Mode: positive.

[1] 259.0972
m/z 141.072 I 2,
m/z 162.034 I 2,
m/z 171.081 I 3 C12H11O+ loss of C3H4O3,
m/z 189.033 I 3,
m/z 191.953 I 3,
m/z 205.048 I 5 C11H9O4+ loss of C4H6,
m/z 217.051 I 9 C12H9O4+ loss of C3H6,
m/z 227.070 I 6 C14H11O3+ loss of CH4O,
m/z 229.051 I 25 C13H9O4+ loss of C2H6,
m/z 231.929 I 4,
m/z 234.935 I 6,
m/z 243.063 I 7 C14H11O4+ loss of CH4,
m/z 243.151 I 3,
m/z 243.929 I 3,
m/z 244.069 I 4,
m/z 252.951 I 9,
m/z 254.951 I 4,
m/z 259.096 I 100 C15H15O4+ precursor
Annotation: Composition C15H15O4+; not identified further. Confidence 0.98. Eluted at 578 s.
Possible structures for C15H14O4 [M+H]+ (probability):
9% 5-Methoxyseselin, COc1cc2c(c3oc(=O)ccc13)C=CC(C)(C)O2
8% 4-methoxy-8,8-dimethylpyrano[2,3-f]chromen-2-one, COc1cc(=O)oc2c3c(ccc12)OC(C)(C)C=C3
3% CC1C=C2CC(=O)c3cc(O)c(O)cc3OC2=CC1
80% something else

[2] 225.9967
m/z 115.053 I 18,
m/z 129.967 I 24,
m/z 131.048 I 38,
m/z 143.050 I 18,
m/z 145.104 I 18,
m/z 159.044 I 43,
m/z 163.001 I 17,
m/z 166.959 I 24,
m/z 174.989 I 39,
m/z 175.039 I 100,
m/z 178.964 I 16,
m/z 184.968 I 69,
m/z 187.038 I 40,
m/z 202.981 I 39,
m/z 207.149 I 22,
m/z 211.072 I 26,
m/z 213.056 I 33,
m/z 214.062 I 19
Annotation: Not annotated. Eluted at 200 s.

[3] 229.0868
m/z 147.044 I 4 C9H7O2+ loss of C5H6O,
m/z 155.086 I 2 C12H11+ loss of C2H2O3,
m/z 158.075 I 2,
m/z 159.045 I 3 C10H7O2+ loss of C4H6O,
m/z 173.064 I 3,
m/z 175.039 I 13 C10H7O3+ loss of C4H6,
m/z 176.043 I 3,
m/z 185.061 I 4 C12H9O2+ loss of C2H4O,
m/z 186.065 I 1,
m/z 187.040 I 4 C11H7O3+ loss of C3H6,
m/z 187.074 I 3 C12H11O2+ loss of C2H2O,
m/z 188.043 I 2,
m/z 191.994 I 2,
m/z 201.093 I 2,
m/z 211.073 I 3 C14H11O2+ loss of H2O,
m/z 213.058 I 4,
m/z 214.060 I 7,
m/z 229.086 I 100 C14H13O3+ precursor
Annotation: Ion C14H13O3+, likely [M+H]+ of C14H12O3; structure open. Confidence 0.95. Eluted at 449 s.
Possible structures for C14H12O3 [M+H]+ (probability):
19% Seselin, CC1(C)C=Cc2c(ccc3ccc(=O)oc23)O1
11% Xanthyletin, CC1(C)C=Cc2cc3ccc(=O)oc3cc2O1
70% something else

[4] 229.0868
m/z 129.077 I 2,
m/z 147.048 I 3,
m/z 155.085 I 3 C12H11+ loss of C2H2O3,
m/z 159.041 I 6,
m/z 163.938 I 2,
m/z 165.054 I 2 C9H9O3+ loss of C5H4,
m/z 171.043 I 2 C11H7O2+ loss of C3H6O,
m/z 173.060 I 3 C11H9O2+ loss of C3H4O,
m/z 175.040 I 13 C10H7O3+ loss of C4H6,
m/z 175.082 I 2,
m/z 185.060 I 6 C12H9O2+ loss of C2H4O,
m/z 187.037 I 7,
m/z 187.076 I 4 C12H11O2+ loss of C2H2O,
m/z 208.064 I 3,
m/z 211.075 I 3 C14H11O2+ loss of H2O,
m/z 213.055 I 11 C13H9O3+ loss of CH4,
m/z 214.064 I 6,
m/z 229.087 I 100 C14H13O3+ precursor
Annotation: Composition C14H13O3+; not identified further. Possibly formed in the source. Confidence 1.00. Eluted at 507 s.

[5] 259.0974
m/z 161.060 I 2 C10H9O2+ loss of C5H6O2,
m/z 187.054 I 2,
m/z 189.053 I 4 C11H9O3+ loss of C4H6O,
m/z 201.050 I 2,
m/z 202.058 I 2,
m/z 203.033 I 4 C11H7O4+ loss of C4H8,
m/z 205.047 I 7,
m/z 206.055 I 3,
m/z 213.055 I 2 C13H9O3+ loss of C2H6O,
m/z 217.051 I 4 C12H9O4+ loss of C3H6,
m/z 227.072 I 6 C14H11O3+ loss of CH4O,
m/z 229.051 I 19 C13H9O4+ loss of C2H6,
m/z 231.064 I 2 C13H11O4+ loss of C2H4,
m/z 231.101 I 3 C14H15O3+ loss of CO,
m/z 234.954 I 2,
m/z 252.948 I 5,
m/z 254.941 I 3,
m/z 259.096 I 100 C15H15O4+ precursor
Annotation: Ion C15H15O4+, likely [M+H]+ of C15H14O4; structure open. Confidence 0.96. Eluted at 114 s.
Possible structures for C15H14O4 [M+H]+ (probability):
16% 5-Methoxyseselin, COc1cc2c(c3oc(=O)ccc13)C=CC(C)(C)O2
9% Xanthoxyletin, COc1c2c(cc3oc(=O)ccc13)OC(C)(C)C=C2
3% Alloxanthoxyletin, COc1cc2oc(=O)ccc2c2c1C=CC(C)(C)O2
72% something else

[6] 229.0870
m/z 159.046 I 2,
m/z 173.063 I 1,
m/z 173.098 I 2,
m/z 175.039 I 11 C10H7O3+ loss of C4H6,
m/z 176.041 I 1,
m/z 183.080 I 2 C13H11O+ loss of CH2O2,
m/z 185.059 I 2 C12H9O2+ loss of C2H4O,
m/z 186.072 I 1,
m/z 187.038 I 3 C11H7O3+ loss of C3H6,
m/z 189.060 I 1,
m/z 199.062 I 1,
m/z 201.053 I 2 C12H9O3+ loss of C2H4,
m/z 201.091 I 2 C13H13O2+ loss of CO,
m/z 208.062 I 1,
m/z 211.076 I 4 C14H11O2+ loss of H2O,
m/z 213.057 I 4,
m/z 214.063 I 4,
m/z 229.087 I 100 C14H13O3+ precursor
Annotation: Ion C14H13O3+, likely [M+H]+ of C14H12O3; structure open. Confidence 0.94. Eluted at 217 s.
Possible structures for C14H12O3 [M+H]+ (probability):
19% Seselin, CC1(C)C=Cc2c(ccc3ccc(=O)oc23)O1
11% Xanthyletin, CC1(C)C=Cc2cc3ccc(=O)oc3cc2O1
70% something else

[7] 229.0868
m/z 117.937 I 2,
m/z 118.946 I 3,
m/z 131.048 I 6 C9H7O+ loss of C5H6O2,
m/z 133.061 I 3,
m/z 159.044 I 8 C10H7O2+ loss of C4H6O,
m/z 159.071 I 2,
m/z 173.100 I 3,
m/z 175.040 I 17 C10H7O3+ loss of C4H6,
m/z 184.959 I 2,
m/z 187.038 I 5 C11H7O3+ loss of C3H6,
m/z 189.055 I 3 C11H9O3+ loss of C3H4,
m/z 200.043 I 2,
m/z 201.060 I 3,
m/z 204.971 I 3,
m/z 211.077 I 5 C14H11O2+ loss of H2O,
m/z 213.056 I 15 C13H9O3+ loss of CH4,
m/z 214.064 I 13,
m/z 229.087 I 100 C14H13O3+ precursor
Annotation: Composition C14H13O3+; not identified further. Confidence 0.99. Eluted at 522 s.
Possible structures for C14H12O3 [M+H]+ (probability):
18% Seselin, CC1(C)C=Cc2c(ccc3ccc(=O)oc23)O1
12% 2-prop-1-en-2-yl-2,3-dihydrofuro[2,3-g]chromen-6-one, C=C(C)C1Cc2cc3oc(=O)ccc3cc2O1
12% angenomalin, C=C(C)C1Cc2c(ccc3ccc(=O)oc23)O1
58% something else

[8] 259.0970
m/z 173.056 I 2,
m/z 189.056 I 5 C11H9O3+ loss of C4H6O,
m/z 198.071 I 2,
m/z 201.054 I 2 C12H9O3+ loss of C3H6O,
m/z 205.052 I 5,
m/z 206.053 I 3,
m/z 213.056 I 2 C13H9O3+ loss of C2H6O,
m/z 216.038 I 2,
m/z 217.048 I 3 C12H9O4+ loss of C3H6,
m/z 217.882 I 1,
m/z 217.938 I 2,
m/z 227.074 I 2,
m/z 229.049 I 15 C13H9O4+ loss of C2H6,
m/z 234.938 I 2,
m/z 243.070 I 2,
m/z 244.080 I 2,
m/z 252.951 I 4,
m/z 259.097 I 100 C15H15O4+ precursor
Annotation: Composition C15H15O4+; not identified further. Confidence 0.93. Eluted at 479 s.
Possible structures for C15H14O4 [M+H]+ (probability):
9% 5-Methoxyseselin, COc1cc2c(c3oc(=O)ccc13)C=CC(C)(C)O2
7% Alloxanthoxyletin, COc1cc2oc(=O)ccc2c2c1C=CC(C)(C)O2
5% 5-methoxy-2,2-dimethylpyrano[3,2-h]chromen-9-one, COc1cc2ccc(=O)oc2c2c1C=CC(C)(C)O2
5% 3-methoxy-8,8-dimethylpyrano[2,3-f]chromen-2-one, COc1cc2ccc3c(c2oc1=O)C=CC(C)(C)O3
74% something else

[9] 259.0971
m/z 189.059 I 4,
m/z 199.075 I 6 C13H11O2+ loss of C2H4O2,
m/z 201.055 I 7 C12H9O3+ loss of C3H6O,
m/z 202.028 I 3,
m/z 202.065 I 2,
m/z 205.050 I 7 C11H9O4+ loss of C4H6,
m/z 215.033 I 3 C12H7O4+ loss of C3H8,
m/z 216.934 I 3,
m/z 217.048 I 5 C12H9O4+ loss of C3H6,
m/z 218.056 I 2,
m/z 227.071 I 8 C14H11O3+ loss of CH4O,
m/z 229.051 I 27 C13H9O4+ loss of C2H6,
m/z 230.055 I 3,
m/z 231.061 I 2,
m/z 234.947 I 4,
m/z 252.948 I 4,
m/z 254.956 I 2,
m/z 259.098 I 100 C15H15O4+ precursor
Annotation: Composition C15H15O4+; not identified further. Likely class: Coumarins and derivatives. Confidence 1.00. Eluted at 282 s.

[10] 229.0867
m/z 131.050 I 1 C9H7O+ loss of C5H6O2,
m/z 147.043 I 1 C9H7O2+ loss of C5H6O,
m/z 159.044 I 1 C10H7O2+ loss of C4H6O,
m/z 173.057 I 1,
m/z 173.098 I 1,
m/z 175.039 I 11 C10H7O3+ loss of C4H6,
m/z 183.082 I 1,
m/z 185.061 I 1,
m/z 186.960 I 2,
m/z 187.039 I 3 C11H7O3+ loss of C3H6,
m/z 187.076 I 1 C12H11O2+ loss of C2H2O,
m/z 201.059 I 1,
m/z 204.964 I 1,
m/z 208.061 I 1,
m/z 211.075 I 2 C14H11O2+ loss of H2O,
m/z 213.056 I 4 C13H9O3+ loss of CH4,
m/z 214.064 I 2,
m/z 229.087 I 100 C14H13O3+ precursor
Annotation: Ion C14H13O3+, likely [M+H]+ of C14H12O3; structure open. Confidence 0.93. Eluted at 345 s.
Possible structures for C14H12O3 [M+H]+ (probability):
19% Seselin, CC1(C)C=Cc2c(ccc3ccc(=O)oc23)O1
11% Xanthyletin, CC1(C)C=Cc2cc3ccc(=O)oc3cc2O1
70% something else

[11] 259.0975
m/z 145.104 I 2,
m/z 154.180 I 2,
m/z 171.068 I 2,
m/z 189.055 I 5 C11H9O3+ loss of C4H6O,
m/z 201.052 I 4,
m/z 205.052 I 9,
m/z 205.972 I 1,
m/z 217.054 I 4,
m/z 227.072 I 6 C14H11O3+ loss of CH4O,
m/z 229.050 I 21 C13H9O4+ loss of C2H6,
m/z 229.087 I 3 C14H13O3+ loss of CH2O,
m/z 230.927 I 2,
m/z 234.945 I 2,
m/z 244.078 I 4,
m/z 249.124 I 1,
m/z 252.956 I 6,
m/z 253.950 I 3,
m/z 259.098 I 100 C15H15O4+ precursor
Annotation: Composition C15H15O4+; not identified further. Confidence 0.93. Eluted at 312 s.
Possible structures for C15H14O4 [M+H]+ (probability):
9% 5-Methoxyseselin, COc1cc2c(c3oc(=O)ccc13)C=CC(C)(C)O2
4% Alloxanthoxyletin, COc1cc2oc(=O)ccc2c2c1C=CC(C)(C)O2
87% something else

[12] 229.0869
m/z 147.043 I 3 C9H7O2+ loss of C5H6O,
m/z 159.044 I 8 C10H7O2+ loss of C4H6O,
m/z 163.966 I 2,
m/z 167.084 I 1,
m/z 175.038 I 13 C10H7O3+ loss of C4H6,
m/z 186.965 I 1,
m/z 187.042 I 3,
m/z 189.055 I 2 C11H9O3+ loss of C3H4,
m/z 191.932 I 1,
m/z 193.958 I 2,
m/z 196.018 I 2,
m/z 199.034 I 2,
m/z 201.094 I 3,
m/z 204.968 I 2,
m/z 211.075 I 2 C14H11O2+ loss of H2O,
m/z 213.054 I 2 C13H9O3+ loss of CH4,
m/z 214.064 I 6,
m/z 229.087 I 100 C14H13O3+ precursor
Annotation: Composition C14H13O3+; not identified further. Confidence 0.96. Eluted at 514 s.
Possible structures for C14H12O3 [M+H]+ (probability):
10% 2-prop-1-en-2-yl-2,3-dihydrofuro[2,3-g]chromen-6-one, C=C(C)C1Cc2cc3oc(=O)ccc3cc2O1
4% angenomalin, C=C(C)C1Cc2c(ccc3ccc(=O)oc23)O1
3% Seselin, CC1(C)C=Cc2c(ccc3ccc(=O)oc23)O1
83% something else

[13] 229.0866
m/z 131.049 I 1 C9H7O+ loss of C5H6O2,
m/z 147.045 I 1 C9H7O2+ loss of C5H6O,
m/z 155.088 I 1,
m/z 159.044 I 4 C10H7O2+ loss of C4H6O,
m/z 167.086 I 1 C13H11+ loss of CH2O3,
m/z 169.065 I 2 C12H9O+ loss of C2H4O2,
m/z 171.042 I 2,
m/z 173.063 I 2,
m/z 175.039 I 10 C10H7O3+ loss of C4H6,
m/z 185.060 I 2 C12H9O2+ loss of C2H4O,
m/z 187.040 I 6 C11H7O3+ loss of C3H6,
m/z 187.076 I 1 C12H11O2+ loss of C2H2O,
m/z 201.053 I 1 C12H9O3+ loss of C2H4,
m/z 201.095 I 1,
m/z 211.076 I 3 C14H11O2+ loss of H2O,
m/z 213.056 I 6 C13H9O3+ loss of CH4,
m/z 214.060 I 3,
m/z 229.086 I 100 C14H13O3+ precursor
Annotation: Composition C14H13O3+; not identified further. Confidence 1.00. Eluted at 315 s.

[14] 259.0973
m/z 177.053 I 3,
m/z 189.057 I 3,
m/z 192.918 I 2,
m/z 201.056 I 6 C12H9O3+ loss of C3H6O,
m/z 205.051 I 2 C11H9O4+ loss of C4H6,
m/z 217.050 I 3 C12H9O4+ loss of C3H6,
m/z 227.069 I 3 C14H11O3+ loss of CH4O,
m/z 229.049 I 17 C13H9O4+ loss of C2H6,
m/z 231.924 I 2,
m/z 234.944 I 3,
m/z 241.090 I 2,
m/z 242.941 I 2,
m/z 244.074 I 5,
m/z 252.946 I 4,
m/z 254.945 I 2,
m/z 255.078 I 2,
m/z 257.269 I 3,
m/z 259.097 I 100 C15H15O4+ precursor
Annotation: Composition C15H15O4+; not identified further. Confidence 0.97. Eluted at 547 s.
Possible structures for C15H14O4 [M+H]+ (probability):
9% 5-Methoxyseselin, COc1cc2c(c3oc(=O)ccc13)C=CC(C)(C)O2
8% Alloxanthoxyletin, COc1cc2oc(=O)ccc2c2c1C=CC(C)(C)O2
5% 3-methoxy-8,8-dimethylpyrano[2,3-f]chromen-2-one, COc1cc2ccc3c(c2oc1=O)C=CC(C)(C)O3
4% 5-methoxy-2,2-dimethylpyrano[3,2-h]chromen-9-one, COc1cc2ccc(=O)oc2c2c1C=CC(C)(C)O2
3% 4-methoxy-8,8-dimethylpyrano[2,3-f]chromen-2-one, COc1cc(=O)oc2c3c(ccc12)OC(C)(C)C=C3
71% something else

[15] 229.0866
m/z 115.052 I 3,
m/z 131.048 I 5,
m/z 158.055 I 2,
m/z 159.044 I 4 C10H7O2+ loss of C4H6O,
m/z 161.043 I 2,
m/z 171.047 I 2,
m/z 175.039 I 21 C10H7O3+ loss of C4H6,
m/z 186.069 I 4,
m/z 186.952 I 5,
m/z 187.044 I 5,
m/z 194.056 I 2,
m/z 200.980 I 2,
m/z 201.053 I 2 C12H9O3+ loss of C2H4,
m/z 201.091 I 3 C13H13O2+ loss of CO,
m/z 207.981 I 3,
m/z 213.060 I 2,
m/z 214.064 I 3,
m/z 229.087 I 100 C14H13O3+ precursor
Annotation: Composition C14H13O3+; not identified further. Likely class: Coumarins and derivatives. Confidence 0.95. Eluted at 516 s.
Possible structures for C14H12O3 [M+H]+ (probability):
13% angenomalin, C=C(C)C1Cc2c(ccc3ccc(=O)oc23)O1
6% 2-prop-1-en-2-yl-2,3-dihydrofuro[2,3-g]chromen-6-one, C=C(C)C1Cc2cc3oc(=O)ccc3cc2O1
81% something else

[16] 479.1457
m/z 161.134 I 5 C12H17+,
m/z 230.093 I 9,
m/z 251.068 I 100,
m/z 252.071 I 24,
m/z 269.081 I 31 C16H13O4+,
m/z 270.088 I 8,
m/z 320.875 I 5,
m/z 325.866 I 5,
m/z 371.930 I 4,
m/z 412.853 I 5,
m/z 415.837 I 5
Annotation: Composition C28H24NaO6+; not identified further. Confidence 0.99. Eluted at 64 s.

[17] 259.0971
m/z 187.041 I 3,
m/z 189.053 I 4 C11H9O3+ loss of C4H6O,
m/z 198.071 I 2,
m/z 202.025 I 3,
m/z 203.033 I 3 C11H7O4+ loss of C4H8,
m/z 205.050 I 8 C11H9O4+ loss of C4H6,
m/z 213.054 I 3 C13H9O3+ loss of C2H6O,
m/z 215.069 I 3 C13H11O3+ loss of C2H4O,
m/z 217.052 I 7,
m/z 227.071 I 7 C14H11O3+ loss of CH4O,
m/z 229.051 I 23 C13H9O4+ loss of C2H6,
m/z 229.086 I 2 C14H13O3+ loss of CH2O,
m/z 234.945 I 4,
m/z 241.089 I 2,
m/z 244.070 I 5,
m/z 245.078 I 4,
m/z 252.949 I 10,
m/z 259.097 I 100 C15H15O4+ precursor
Annotation: Composition C15H15O4+; not identified further. Confidence 1.00. Eluted at 214 s.
Possible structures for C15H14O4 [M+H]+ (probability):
6% 5-Methoxyseselin, COc1cc2c(c3oc(=O)ccc13)C=CC(C)(C)O2
5% 4-methoxy-8,8-dimethylpyrano[2,3-f]chromen-2-one, COc1cc(=O)oc2c3c(ccc12)OC(C)(C)C=C3
89% something else

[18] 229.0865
m/z 131.022 I 2,
m/z 137.987 I 2,
m/z 143.029 I 2,
m/z 144.015 I 2,
m/z 147.045 I 2 C9H7O2+ loss of C5H6O,
m/z 159.040 I 4,
m/z 163.929 I 1,
m/z 175.039 I 15 C10H7O3+ loss of C4H6,
m/z 181.953 I 2,
m/z 187.039 I 5 C11H7O3+ loss of C3H6,
m/z 187.074 I 2 C12H11O2+ loss of C2H2O,
m/z 197.063 I 2,
m/z 200.044 I 2,
m/z 208.055 I 3,
m/z 213.055 I 10 C13H9O3+ loss of CH4,
m/z 214.063 I 2,
m/z 219.070 I 2,
m/z 229.087 I 100 C14H13O3+ precursor
Annotation: Composition C14H13O3+; not identified further. Confidence 0.97. Eluted at 513 s.
Possible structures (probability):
13% angenomalin, C=C(C)C1Cc2c(ccc3ccc(=O)oc23)O1 as [M+H]+
11% Marmesin, CC(C)(O)C1Cc2cc3ccc(=O)oc3cc2O1 as [M+H-H2O]+
9% 2-prop-1-en-2-yl-2,3-dihydrofuro[2,3-g]chromen-6-one, C=C(C)C1Cc2cc3oc(=O)ccc3cc2O1 as [M+H]+
67% something else

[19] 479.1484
m/z 251.069 I 100,
m/z 252.072 I 22,
m/z 269.042 I 5,
m/z 269.082 I 15 C16H13O4+,
m/z 293.099 I 8
Annotation: Composition C28H24NaO6+; not identified further. Confidence 0.99. Eluted at 32 s.

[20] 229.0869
m/z 119.086 I 4,
m/z 119.977 I 4,
m/z 131.051 I 4 C9H7O+ loss of C5H6O2,
m/z 137.967 I 3,
m/z 159.043 I 5 C10H7O2+ loss of C4H6O,
m/z 165.070 I 3 C13H9+ loss of CH2O2 + H2O,
m/z 171.080 I 2 C12H11O+ loss of C2H2O2,
m/z 175.040 I 12 C10H7O3+ loss of C4H6,
m/z 176.038 I 2,
m/z 187.040 I 6 C11H7O3+ loss of C3H6,
m/z 192.155 I 2,
m/z 201.952 I 2,
m/z 208.050 I 3,
m/z 209.932 I 2,
m/z 211.075 I 5 C14H11O2+ loss of H2O,
m/z 213.057 I 5,
m/z 214.063 I 5,
m/z 229.087 I 100 C14H13O3+ precursor
Annotation: Composition C14H13O3+; not identified further. Confidence 0.97. Eluted at 588 s.

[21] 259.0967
m/z 161.061 I 2 C10H9O2+ loss of C5H6O2,
m/z 189.057 I 4,
m/z 199.080 I 3,
m/z 201.055 I 3 C12H9O3+ loss of C3H6O,
m/z 202.086 I 2,
m/z 205.050 I 8 C11H9O4+ loss of C4H6,
m/z 217.045 I 4,
m/z 226.067 I 3,
m/z 227.069 I 11 C14H11O3+ loss of CH4O,
m/z 229.050 I 35 C13H9O4+ loss of C2H6,
m/z 230.059 I 6,
m/z 231.062 I 3,
m/z 234.945 I 7,
m/z 236.957 I 2,
m/z 244.071 I 8,
m/z 252.951 I 3,
m/z 253.946 I 3,
m/z 259.097 I 100 C15H15O4+ precursor
Annotation: Composition C15H15O4+; not identified further. Confidence 1.00. Eluted at 213 s.
Possible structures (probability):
9% 5-Methoxyseselin, COc1cc2c(c3oc(=O)ccc13)C=CC(C)(C)O2 as [M+H]+
5% 4-methoxy-8,8-dimethylpyrano[2,3-f]chromen-2-one, COc1cc(=O)oc2c3c(ccc12)OC(C)(C)C=C3 as [M+H]+
4% COc1c2c(cc3ccc(=O)oc13)CC(O)C(C)(C)O2 as [M+H-H2O]+
82% something else

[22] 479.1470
m/z 158.014 I 7,
m/z 172.963 I 5,
m/z 251.070 I 100,
m/z 252.040 I 7,
m/z 252.074 I 21,
m/z 253.114 I 6,
m/z 269.079 I 48,
m/z 270.092 I 8,
m/z 295.089 I 7,
m/z 303.061 I 8 C17H12NaO4+,
m/z 350.892 I 9,
m/z 376.863 I 5,
m/z 384.753 I 5,
m/z 406.838 I 5,
m/z 439.507 I 6,
m/z 443.012 I 5,
m/z 458.975 I 7,
m/z 466.828 I 5
Annotation: Composition C28H24NaO6+; not identified further. Confidence 0.99. Eluted at 99 s.

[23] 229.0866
m/z 130.076 I 1,
m/z 147.043 I 1 C9H7O2+ loss of C5H6O,
m/z 158.074 I 1,
m/z 159.044 I 2 C10H7O2+ loss of C4H6O,
m/z 159.078 I 1,
m/z 173.098 I 2,
m/z 175.039 I 15 C10H7O3+ loss of C4H6,
m/z 176.041 I 1,
m/z 186.068 I 2,
m/z 187.038 I 5 C11H7O3+ loss of C3H6,
m/z 187.072 I 1,
m/z 189.055 I 1 C11H9O3+ loss of C3H4,
m/z 201.055 I 2 C12H9O3+ loss of C2H4,
m/z 211.074 I 2 C14H11O2+ loss of H2O,
m/z 213.054 I 3 C13H9O3+ loss of CH4,
m/z 214.062 I 5,
m/z 215.067 I 1,
m/z 229.085 I 100 C14H13O3+ precursor
Annotation: Composition C14H13O3+; not identified further. Confidence 1.00. Eluted at 283 s.

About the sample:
Sample origin: Citrus sinensis
Instrument: maXis 4G
Preparation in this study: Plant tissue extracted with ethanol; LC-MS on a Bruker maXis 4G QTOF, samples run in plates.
Hlb disease rating: 1.5
Material: Roots
Genotype: rootstock: Swingle
Strain: Hamlin
Health: Survivor
Dataset: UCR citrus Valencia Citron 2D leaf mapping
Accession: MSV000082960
